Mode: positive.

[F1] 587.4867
55.0544, 0.40 "C4H7+" | 57.0700, 0.23 "C4H9+" | 67.0543, 0.30 "C5H7+" | 69.0699, 0.78 "C5H9+" | 71.0489, 0.11 "C4H7O+" | 71.0853, 0.09 "C5H11+" | 79.0540, 0.14 "C6H7+" | 81.0697, 0.54 "C6H9+" | 83.0854, 0.58 "C6H11+" | 91.0540, 0.17 "C7H7+" | 93.0699, 0.25 "C7H9+" | 95.0855, 0.63 "C7H11+" | 97.0647, 0.09 "C6H9O+" | 97.1010, 0.66 "C7H13+" | 105.0696, 0.10 "C8H9+" | 107.0851, 0.15 "C8H11+" | 109.1010, 0.29 "C8H13+" | 111.1167, 0.26 "C8H15+" | 119.0854, 0.14 "C9H11+" | 121.1011, 0.30 "C9H13+" | 123.1168, 0.14 "C9H15+" | 125.1323, 0.10 "C9H17+" | 133.1008, 0.17 "C10H13+" | 135.1166, 0.17 "C10H15+" | 147.1166, 0.16 "C11H15+" | 149.1323, 0.15 "C11H17+" | 161.1318, 0.11 "C12H17+" | 217.1951, 0.09 "C16H25+" | 235.2057, 0.12 "C16H27O+" | 245.2254, 0.14 "C18H29+" | 253.2155, 0.12 "C16H29O2+" | 263.2364, 0.43 "C18H31O+" | 281.2469, 1.00 "C18H33O2+" | 299.2578, 0.20 "C18H35O3+" | 317.2674, 0.50 "C18H37O4+" | 443.2527, 0.09
Annotation?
C34H67O7+; most likely C34H66O7 as [M+H]+. No structure assigned. Confidence 0.89. It comes off at 7.3 min.

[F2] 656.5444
55.0544, 0.11 "C4H7+" | 67.0543, 0.35 "C5H7+" | 69.0698, 0.12 "C5H9+" | 79.0542, 0.07 "C6H7+" | 81.0697, 0.61 "C6H9+" | 83.0853, 0.08 "C6H11+" | 86.9607, 0.04 | 93.0696, 0.11 "C7H9+" | 95.0853, 0.56 "C7H11+" | 97.0646, 0.05 "C6H9O+" | 97.1011, 0.09 "C7H13+" | 105.0697, 0.05 "C8H9+" | 107.0852, 0.07 "C8H11+" | 109.1011, 0.31 "C8H13+" | 119.0855, 0.06 "C9H11+" | 121.1011, 0.12 "C9H13+" | 123.1166, 0.26 "C9H15+" | 133.1013, 0.07 "C10H13+" | 135.1170, 0.08 "C10H15+" | 137.1324, 0.10 "C10H17+" | 147.1167, 0.12 "C11H15+" | 159.1373, 0.06 "C9H19O2+" | 161.1324, 0.10 "C12H17+" | 165.1272, 0.11 "C11H17O+" | 173.1169, 0.15 "C9H17O3+" | 173.1313, 0.07 "C13H17+" | 179.1427, 0.13 "C12H19O+" | 195.1380, 0.06 "C12H19O2+" | 243.2105, 0.13 "C18H27+" | 261.2200, 0.33 "C18H29O+" | 279.2312, 1.00 "C18H31O2+" | 297.2415, 0.41 "C18H33O3+" | 315.2525, 0.04 "C18H35O4+" | 393.1267, 0.04 | 476.4328, 0.04 | 593.2297, 0.04
What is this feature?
The ion is best explained as C38H74NO7+. It comes off at 7.9 min.

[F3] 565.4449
55.0544, 0.16 "C4H7+" | 57.0336, 0.12 "C3H5O+" | 57.0478, 0.03 | 57.0699, 0.05 "C4H9+" | 67.0542, 0.27 "C5H7+" | 69.0698, 0.19 "C5H9+" | 71.0491, 0.37 "C4H7O+" | 79.0541, 0.26 "C6H7+" | 81.0698, 0.31 "C6H9+" | 83.0853, 0.14 "C6H11+" | 89.0596, 0.08 | 91.0540, 0.06 "C7H7+" | 93.0698, 0.30 "C7H9+" | 95.0856, 0.30 "C7H11+" | 97.1011, 0.15 "C7H13+" | 98.9838, 0.07 | 105.0699, 0.10 "C8H9+" | 107.0854, 0.23 "C8H11+" | 109.1011, 0.16 "C8H13+" | 119.0853, 0.09 "C9H11+" | 121.1009, 0.40 "C9H13+" | 123.1165, 0.04 | 133.1005, 0.07 "C10H13+" | 135.1165, 0.28 "C10H15+" | 145.0858, 1.00 "C7H13O3+" | 147.1169, 0.06 "C11H15+" | 149.1323, 0.07 "C11H17+" | 155.0100, 0.15 | 161.1323, 0.04 | 235.2054, 0.09 "C16H27O+" | 253.2160, 0.12 "C16H29O2+" | 277.2148, 0.26 "C18H29O2+" | 281.0780, 0.13 | 295.2268, 0.04
Identity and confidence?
Best ion formula, uncertain: C34H61O6+. Confidence 0.74. It comes off at 8.0 min.

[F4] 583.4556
55.0544, 0.33 "C4H7+" | 57.0700, 0.11 "C4H9+" | 67.0543, 0.45 "C5H7+" | 69.0699, 0.36 "C5H9+" | 71.0490, 0.09 "C4H7O+" | 79.0539, 0.31 "C6H7+" | 81.0698, 0.55 "C6H9+" | 83.0854, 0.31 "C6H11+" | 91.0540, 0.17 "C7H7+" | 93.0698, 0.44 "C7H9+" | 95.0855, 0.47 "C7H11+" | 97.1010, 0.29 "C7H13+" | 105.0698, 0.14 "C8H9+" | 107.0853, 0.24 "C8H11+" | 109.1013, 0.21 "C8H13+" | 111.0801, 0.08 "C7H11O+" | 111.1167, 0.11 "C8H15+" | 119.0854, 0.15 "C9H11+" | 121.1009, 0.50 "C9H13+" | 123.1169, 0.06 "C9H15+" | 133.1008, 0.18 "C10H13+" | 135.1166, 0.44 "C10H15+" | 137.0956, 0.06 "C9H13O+" | 139.1117, 0.08 "C9H15O+" | 145.0860, 0.14 "C7H13O3+" | 147.1164, 0.20 "C11H15+" | 149.1323, 0.09 "C11H17+" | 161.1317, 0.10 "C12H17+" | 165.1276, 0.07 "C11H17O+" | 175.1474, 0.06 "C13H19+" | 217.1946, 0.17 "C16H25+" | 235.2050, 0.23 "C16H27O+" | 253.2159, 0.26 "C16H29O2+" | 277.2155, 1.00 "C18H29O2+" | 295.2261, 0.30 "C18H31O3+" | 313.2371, 0.06 "C18H33O4+"
Best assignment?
Best ion formula, uncertain: C34H63O7+. Another ion of the same compound would help confirm this. Confidence 0.59. It comes off at 8.2 min.

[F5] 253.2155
55.0544, 0.46 "C4H7+" | 57.0700, 0.14 "C4H9+" | 67.0542, 0.48 "C5H7+" | 69.0698, 0.48 "C5H9+" | 71.0492, 0.08 "C4H7O+" | 79.0541, 0.19 "C6H7+" | 81.0697, 0.74 "C6H9+" | 83.0853, 0.46 "C6H11+" | 85.0647, 0.12 "C5H9O+" | 91.0657, 0.10 | 93.0699, 0.29 "C7H9+" | 95.0854, 0.65 "C7H11+" | 97.0644, 0.08 "C6H9O+" | 97.1008, 0.22 "C7H13+" | 99.0798, 0.10 "C6H11O+" | 105.0698, 0.06 "C8H9+" | 107.0856, 0.19 "C8H11+" | 109.1009, 0.27 "C8H13+" | 111.0801, 0.10 "C7H11O+" | 111.1165, 0.11 "C8H15+" | 119.0854, 0.11 "C9H11+" | 121.1011, 0.42 "C9H13+" | 123.1168, 0.16 "C9H15+" | 125.0964, 0.04 "C8H13O+" | 125.1325, 0.06 | 133.1006, 0.08 "C10H13+" | 135.1164, 0.41 "C10H15+" | 139.1117, 0.06 "C9H15O+" | 147.1165, 0.12 | 153.1270, 0.05 "C10H17O+" | 161.1319, 0.07 | 165.1272, 0.06 "C11H17O+" | 175.1486, 0.04 | 217.1946, 0.27 | 235.2051, 0.27 "C16H27O+" | 253.2157, 1.00 "precursor"
Which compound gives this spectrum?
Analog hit: FA 16:1 | [M+H-H2O]+ | delta +15.9949 | +O. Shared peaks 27, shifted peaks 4. That gives C16H29O2+. Most simply an extra oxygen (hydroxylated or oxidized form), position undetermined. Treat the relationship as a lead only. It comes off at 8.4 min.

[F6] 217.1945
55.0544, 0.05 "C4H7+" | 67.0542, 0.11 "C5H7+" | 69.0696, 0.03 "C5H9+" | 72.0808, 0.04 | 74.0818, 0.03 | 79.0540, 0.11 "C6H7+" | 81.0698, 0.12 "C6H9+" | 91.0540, 0.16 "C7H7+" | 91.0604, 0.06 | 93.0696, 0.12 "C7H9+" | 95.0853, 0.13 "C7H11+" | 105.0699, 0.15 "C8H9+" | 107.0855, 0.09 "C8H11+" | 109.1009, 0.11 "C8H13+" | 115.1473, 0.03 "C8H19+" | 117.0931, 0.03 | 119.0853, 0.19 "C9H11+" | 121.1009, 0.15 "C9H13+" | 123.1170, 0.03 "C9H15+" | 133.1011, 0.18 "C10H13+" | 135.1169, 0.13 "C10H15+" | 147.1165, 0.16 "C11H15+" | 149.1322, 0.05 "C11H17+" | 151.9411, 0.03 | 153.9365, 0.09 | 161.1325, 0.13 "C12H17+" | 175.1478, 0.07 "C13H19+" | 217.1947, 1.00 "precursor"
Best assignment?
The ion is C16H25+. Confidence 0.99. Co-elutes with F5, which gives this ion as a fragment: possibly formed in the source. It comes off at 8.4 min.

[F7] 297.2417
55.0544, 0.23 "C4H7+" | 57.0700, 0.05 "C4H9+" | 67.0542, 0.85 "C5H7+" | 69.0698, 0.18 "C5H9+" | 71.0490, 0.10 "C4H7O+" | 79.0540, 0.21 "C6H7+" | 81.0697, 1.00 "C6H9+" | 83.0853, 0.13 "C6H11+" | 84.0806, 0.21 | 85.0647, 0.09 "C5H9O+" | 93.0697, 0.21 "C7H9+" | 95.0853, 0.94 "C7H11+" | 97.0645, 0.07 "C6H9O+" | 97.1008, 0.09 "C7H13+" | 105.0697, 0.10 "C8H9+" | 107.0854, 0.11 "C8H11+" | 109.1011, 0.40 "C8H13+" | 119.0853, 0.08 "C9H11+" | 121.1010, 0.18 "C9H13+" | 123.1166, 0.17 "C9H15+" | 126.0545, 0.12 | 130.0860, 0.05 | 133.1009, 0.07 "C10H13+" | 135.1166, 0.11 "C10H15+" | 137.1322, 0.09 "C10H17+" | 145.1012, 0.04 "C11H13+" | 147.1168, 0.09 "C11H15+" | 149.1321, 0.04 "C11H17+" | 161.1322, 0.11 "C12H17+" | 163.1478, 0.04 "C12H19+" | 165.1274, 0.04 | 179.1423, 0.06 | 243.2103, 0.06 | 261.2207, 0.12 "C18H29O+" | 279.2313, 0.20 "C18H31O2+" | 297.2422, 0.05 "precursor"
Annotation?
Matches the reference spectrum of FA 18:1;O2: C18H34O4, ion [M+H-H2O]+. It comes off at 8.7 min.

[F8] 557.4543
55.0544, 0.20 "C4H7+" | 57.0698, 0.06 "C4H9+" | 60.9890, 0.06 | 67.0542, 0.43 "C5H7+" | 68.9705, 0.06 | 69.0698, 0.25 "C5H9+" | 71.0490, 0.06 "C4H7O+" | 75.8862, 0.06 | 78.0238, 0.05 | 79.0541, 0.22 "C6H7+" | 81.0697, 0.48 "C6H9+" | 83.0851, 0.09 "C6H11+" | 91.0643, 0.06 | 93.0697, 0.26 "C7H9+" | 95.0853, 0.48 "C7H11+" | 97.1010, 0.10 "C7H13+" | 98.9840, 0.17 | 105.0696, 0.27 "C8H9+" | 107.0855, 0.11 "C8H11+" | 109.1009, 0.18 "C8H13+" | 117.0696, 0.08 "C9H9+" | 119.0854, 0.28 "C9H11+" | 121.1011, 0.11 "C9H13+" | 131.0854, 0.23 "C10H11+" | 133.1009, 0.14 "C10H13+" | 135.1169, 0.09 "C10H15+" | 145.1007, 0.11 "C11H13+" | 147.1165, 0.10 "C11H15+" | 155.0095, 0.10 | 159.1166, 0.10 "C12H15+" | 161.1324, 0.11 "C12H17+" | 181.0998, 0.06 | 315.2757, 0.08 | 316.0925, 0.06 | 557.4545, 1.00 "precursor"
What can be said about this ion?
The ion is C36H61O4+. Class: Fatty Acyls. Confidence 1.00. It comes off at 9.0 min.

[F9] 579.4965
55.0544, 0.32 "C4H7+" | 57.0700, 0.09 "C4H9+" | 67.0542, 0.80 "C5H7+" | 69.0698, 0.34 "C5H9+" | 71.0490, 0.08 "C4H7O+" | 71.0859, 0.07 "C5H11+" | 79.0540, 0.33 "C6H7+" | 81.0698, 1.00 "C6H9+" | 83.0491, 0.11 "C5H7O+" | 83.0854, 0.17 "C6H11+" | 91.0541, 0.17 "C7H7+" | 93.0697, 0.27 "C7H9+" | 95.0853, 0.88 "C7H11+" | 97.0645, 0.08 "C6H9O+" | 97.1008, 0.10 "C7H13+" | 105.0695, 0.09 "C8H9+" | 107.0853, 0.11 "C8H11+" | 109.1011, 0.46 "C8H13+" | 119.0858, 0.12 "C9H11+" | 121.1010, 0.28 "C9H13+" | 123.1164, 0.21 "C9H15+" | 125.8297, 0.07 | 131.0850, 0.13 "C10H11+" | 133.1010, 0.10 "C10H13+" | 135.1164, 0.19 "C10H15+" | 147.1167, 0.08 "C11H15+" | 149.1328, 0.12 "C11H17+" | 159.1014, 0.19 | 161.1319, 0.09 "C12H17+" | 230.9997, 0.08 | 247.9530, 0.07 | 261.2200, 0.12 | 278.8001, 0.08 | 279.2308, 0.24 | 469.9382, 0.08 | 579.4963, 0.66 "precursor"
Identity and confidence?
Level 3: related to DG 36:2, with -C3H6 (-42.0470 Da). (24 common, 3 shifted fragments) Ion C36H67O5+, neutral C36H66O5. Reads as C3H6 fewer (shorter chain). The formula is firmer than the structure. It comes off at 9.2 min.

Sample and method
Organism: Mus musculus
MS platform: Q Exactive
Genotype: heterozygous Baat knockout
Material: feces
Extract: 70% methanol
Project: BAAT knockout mouse metabolome
Tags: Mouse, bile acid, BAAT
